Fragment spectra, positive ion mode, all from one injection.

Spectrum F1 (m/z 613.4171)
96.081 [11] [C6H10N+], 114.092 [100] [C6H12NO+], 209.165 [13] [C12H21N2O+], 227.175 [9] [C12H23N2O2+], 228.159 [44] [C12H22NO3+], 245.186 [8] [C12H25N2O3+], 340.259 [7], 341.243 [29] [C18H33N2O4+], 358.270 [8] [C18H36N3O4+], 454.328 [19] [C24H44N3O5+]
What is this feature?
C31H57N4O8+; most likely C31H56N4O8 as [M+H]+. No structure assigned. Estimated probability 0.92. Retention 5.3 min.

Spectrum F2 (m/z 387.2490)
69.070 [10] [C5H9+], 96.081 [10] [C6H10N+], 101.060 [13] [C5H9O2+], 114.092 [100] [C6H12NO+], 129.055 [9] [C6H9O3+], 129.091 [11] [C7H13O2+], 146.118 [21] [C7H16NO2+], 210.112 [5] [C11H16NO3+], 242.175 [63] [C13H24NO3+], 355.222 [7]
Which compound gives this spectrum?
C19H35N2O6+; most likely C19H34N2O6 as [M+H]+. No structure assigned. Class: Fatty Acyls. Estimated probability 0.99. Retention 5.3 min.
Chance of each structure for C19H34N2O6 [M+H]+: COC(=O)CCCCCNC(=O)CCCCCNC(=O)CCCCC(=O)O (in silico) 16%; other 84%

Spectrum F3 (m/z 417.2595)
69.070 [6] [C5H9+], 74.097 [7] [C4H12N+], 96.081 [7] [C6H10N+], 99.044 [5] [C5H7O2+], 114.092 [100] [C6H12NO+], 129.091 [4] [C7H13O2+], 146.117 [13] [C7H16NO2+], 240.123 [16] [C12H18NO4+], 242.174 [5], 269.185 [5]
Annotation?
C20H37N2O7+; most likely C20H36N2O7 as [M+H]+. No structure assigned. Class: Fatty Acyls. Estimated probability 0.96. Retention 5.2 min.

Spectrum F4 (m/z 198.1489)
69.071 [100] [C5H9+], 81.071 [27] [C6H9+], 93.070 [29] [C7H9+], 97.065 [33] [C6H9O+], 107.086 [41] [C8H11+], 114.092 [42] [C6H12NO+], 135.117 [100] [C10H15+], 152.143 [65] [C10H18N+], 153.127 [42] [C10H17O+], 198.149 [99] [C11H20NO2+ (precursor)]
Which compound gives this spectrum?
The ion is C11H20NO2+. Estimated probability 1.00. Retention 5.1 min.
Chance of each structure: azacyclododecane-2,12-dione, O=C1CCCCCCCCCC(=O)N1 as [M+H]+ 9%; 11-amino-11-oxoundecanoic acid, NC(=O)CCCCCCCCCC(=O)O as [M+H-H2O]+ (in silico) 3%; other 88%

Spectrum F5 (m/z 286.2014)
67.055 [18] [C5H7+], 109.102 [77] [C8H13+], 114.092 [100] [C6H12NO+], 121.101 [7] [C9H13+], 132.102 [15] [C6H14NO2+], 137.096 [6] [C9H13O+], 140.143 [8] [C9H18N+], 166.123 [9] [C10H16NO+], 167.107 [4], 185.117 [5] [C10H17O3+]
What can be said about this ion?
The ion is C15H28NO4+. Estimated probability 1.00. Retention 5.3 min.

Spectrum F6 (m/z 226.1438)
69.070 [7] [C5H9+], 79.055 [3], 82.066 [3], 97.065 [3], 98.060 [14] [C5H8NO+], 110.060 [16] [C6H8NO+], 152.107 [100] [C9H14NO+], 166.123 [5] [C10H16NO+], 176.107 [24] [C11H14NO+], 194.118 [43] [C11H16NO2+]
What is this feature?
The ion is C12H20NO3+. Estimated probability 1.00. Retention 5.3 min.

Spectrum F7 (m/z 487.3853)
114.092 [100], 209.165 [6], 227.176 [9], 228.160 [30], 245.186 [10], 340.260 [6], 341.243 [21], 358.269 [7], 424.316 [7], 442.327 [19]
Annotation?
Unassigned. Retention 5.3 min.

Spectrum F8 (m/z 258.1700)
69.071 [8] [C5H9+], 71.050 [23] [C4H7O+], 98.060 [8] [C5H8NO+], 110.060 [8] [C6H8NO+], 114.092 [41] [C6H12NO+], 146.118 [17] [C7H16NO2+], 152.107 [74] [C9H14NO+], 176.107 [23] [C11H14NO+], 194.118 [100] [C11H16NO2+], 226.144 [16] [C12H20NO3+]
Identity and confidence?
The ion is C13H24NO4+. Class: Fatty Acyls. Estimated probability 0.96. Retention 5.3 min.

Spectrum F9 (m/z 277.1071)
114.092 [10], 121.029 [100] [C7H5O2+], 123.044 [19] [C7H7O2+], 135.081 [12] [C9H11O+], 171.080 [8] [C12H11O+], 183.065 [8] [C9H11O4+], 189.091 [18] [C12H13O2+], 217.086 [26] [C13H13O3+], 231.102 [14] [C14H15O3+], 259.097 [8] [C15H15O4+]
What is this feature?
C15H17O5+; most likely C15H16O5 as [M+H]+. No structure assigned. Estimated probability 0.91. Retention 5.1 min.

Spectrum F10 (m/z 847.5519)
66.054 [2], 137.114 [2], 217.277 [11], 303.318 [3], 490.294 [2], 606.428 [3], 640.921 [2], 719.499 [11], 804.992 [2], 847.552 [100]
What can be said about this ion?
Not annotated. Retention 5.1 min.

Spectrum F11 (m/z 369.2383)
83.050 [7] [C5H7O+], 96.081 [8] [C6H10N+], 114.092 [100] [C6H12NO+], 129.091 [6] [C7H13O2+], 146.118 [12] [C7H16NO2+], 206.118 [9] [C12H16NO2+], 224.128 [18] [C12H18NO3+], 242.175 [9] [C13H24NO3+], 351.228 [6], 369.239 [17] [C19H33N2O5+ (precursor)]
Annotation?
The ion is C19H33N2O5+. Class: Fatty Acyls. Estimated probability 1.00. Retention 5.2 min.

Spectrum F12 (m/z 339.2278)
69.071 [8] [C5H9+], 95.050 [58] [C6H7O+], 96.081 [70] [C6H10N+], 114.092 [61] [C6H12NO+], 132.102 [10] [C6H14NO2+], 149.060 [9] [C9H9O2+], 152.107 [9] [C9H14NO+], 207.149 [16] [C12H19N2O+], 208.133 [100] [C12H18NO2+], 339.228 [19] [C18H31N2O4+ (precursor)]
Best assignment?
The ion is C18H31N2O4+. Estimated probability 1.00. Retention 5.4 min.

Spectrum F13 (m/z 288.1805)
69.071 [16] [C5H9+], 96.081 [34] [C6H10N+], 111.044 [19] [C6H7O2+], 114.092 [100] [C6H12NO+], 129.091 [17] [C7H13O2+], 196.133 [63] [C11H18NO2+], 206.118 [32] [C12H16NO2+], 224.128 [80] [C12H18NO3+], 228.159 [20] [C12H22NO3+], 256.154 [33] [C13H22NO4+]
What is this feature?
C14H26NO5+; most likely C14H25NO5 as [M+H]+. No structure assigned. Class: Fatty Acyls. Estimated probability 0.97. Retention 5.4 min.
Chance of each structure for C14H25NO5 [M+H]+: COC(=O)CCCCCNC(=O)CCCCCC(=O)O (in silico) 10%; COC(=O)CCCCCNC(=O)CCCCC(=O)OC (in silico) 5%; other 85%

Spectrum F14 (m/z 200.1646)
57.071 [24] [C4H9+], 67.055 [100] [C5H7+], 69.070 [11] [C5H9+], 74.097 [73] [C4H12N+], 95.050 [28] [C6H7O+], 127.076 [40] [C7H11O2+], 140.144 [8] [C9H18N+], 142.123 [28] [C8H16NO+], 168.138 [22] [C10H18NO+], 200.165 [33] [C11H22NO2+ (precursor)]
What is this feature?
The ion is C11H22NO2+. Estimated probability 1.00. Retention 5.3 min.

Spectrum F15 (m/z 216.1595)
57.071 [10] [C4H9+], 74.097 [22] [C4H12N+], 85.065 [5] [C5H9O+], 100.076 [5] [C5H10NO+], 111.044 [11] [C6H7O2+], 115.076 [6] [C6H11O2+], 156.138 [100] [C9H18NO+], 184.133 [77] [C10H18NO2+]
Which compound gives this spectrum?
The ion is C11H22NO3+. Class: Fatty Acyls. Estimated probability 1.00. Retention 5.2 min.

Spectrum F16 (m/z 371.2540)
67.055 [35] [C5H7+], 95.050 [52] [C6H7O+], 96.081 [59] [C6H10N+], 100.076 [31] [C5H10NO+], 114.092 [67] [C6H12NO+], 115.076 [42] [C6H11O2+], 132.102 [21] [C6H14NO2+], 208.133 [100] [C12H18NO2+], 228.160 [13] [C12H22NO3+], 339.228 [34]
Which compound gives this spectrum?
C19H35N2O5+; most likely C19H34N2O5 as [M+H]+. No structure assigned. Class: Fatty Acyls. Estimated probability 0.92. Retention 5.2 min.

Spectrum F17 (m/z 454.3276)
74.097 [11] [C4H12N+], 96.081 [15] [C6H10N+], 114.092 [47] [C6H12NO+], 126.091 [12] [C7H12NO+], 192.138 [53] [C12H18NO+], 209.165 [24] [C12H21N2O+], 210.149 [100] [C12H20NO2+], 228.159 [43] [C12H22NO3+], 245.186 [9] [C12H25N2O3+], 454.328 [26] [C24H44N3O5+ (precursor)]
What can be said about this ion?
The ion is C24H44N3O5+. Estimated probability 0.97. Retention 5.4 min.

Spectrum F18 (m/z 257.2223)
57.071 [5] [C4H9+], 60.081 [15] [C3H10N+], 85.065 [4], 86.061 [4], 114.092 [100] [C6H12NO+], 155.154 [7] [C9H19N2+], 156.138 [77] [C9H18NO+], 173.165 [42] [C9H21N2O+], 197.165 [3], 257.222 [13] [C14H29N2O2+ (precursor)]
What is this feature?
The ion is C14H29N2O2+. Estimated probability 0.99. Retention 5.1 min.

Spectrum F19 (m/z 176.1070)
79.055 [35] [C6H7+], 81.070 [8] [C6H9+], 96.045 [12] [C5H6NO+], 98.060 [25] [C5H8NO+], 110.060 [19] [C6H8NO+], 121.065 [13] [C8H9O+], 131.086 [24] [C10H11+], 134.096 [64] [C9H12N+], 152.939 [7], 176.106 [100] [C11H14NO+ (precursor)]
Identity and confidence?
The ion is C11H14NO+. Estimated probability 1.00. Retention 5.4 min.

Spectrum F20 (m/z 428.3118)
86.061 [11] [C4H8NO+], 101.060 [18] [C5H9O2+], 114.092 [100] [C6H12NO+], 118.087 [8] [C5H12NO2+], 214.144 [25] [C11H20NO3+], 231.170 [12] [C11H23N2O3+], 326.244 [5], 327.228 [11] [C17H31N2O4+], 344.255 [9] [C17H34N3O4+], 428.313 [5] [C22H42N3O5+ (precursor)]
What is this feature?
C22H42N3O5+; most likely C22H41N3O5 as [M+H]+. No structure assigned. Class: Fatty Acyls. Estimated probability 0.92. Retention 5.4 min.

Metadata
Source given for the study: environmental samples
Mass spectrometer: Q Exactive HF
Study design: Dissolved organic matter extracted from seawater by PPL solid-phase extraction was profiled by untargeted LC-MS/MS in positive mode. Samples include ocean casts and shipboard incubation experiments (E1-E3) with time zero and final or later time points.
Preparation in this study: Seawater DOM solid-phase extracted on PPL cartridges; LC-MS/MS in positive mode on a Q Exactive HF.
Method: LC-MS/MS positive mode, Q Exactive HF
Material: seawater dissolved organic matter
Extract: PPL solid-phase extraction
Setting: incubation experiment E1
Dataset: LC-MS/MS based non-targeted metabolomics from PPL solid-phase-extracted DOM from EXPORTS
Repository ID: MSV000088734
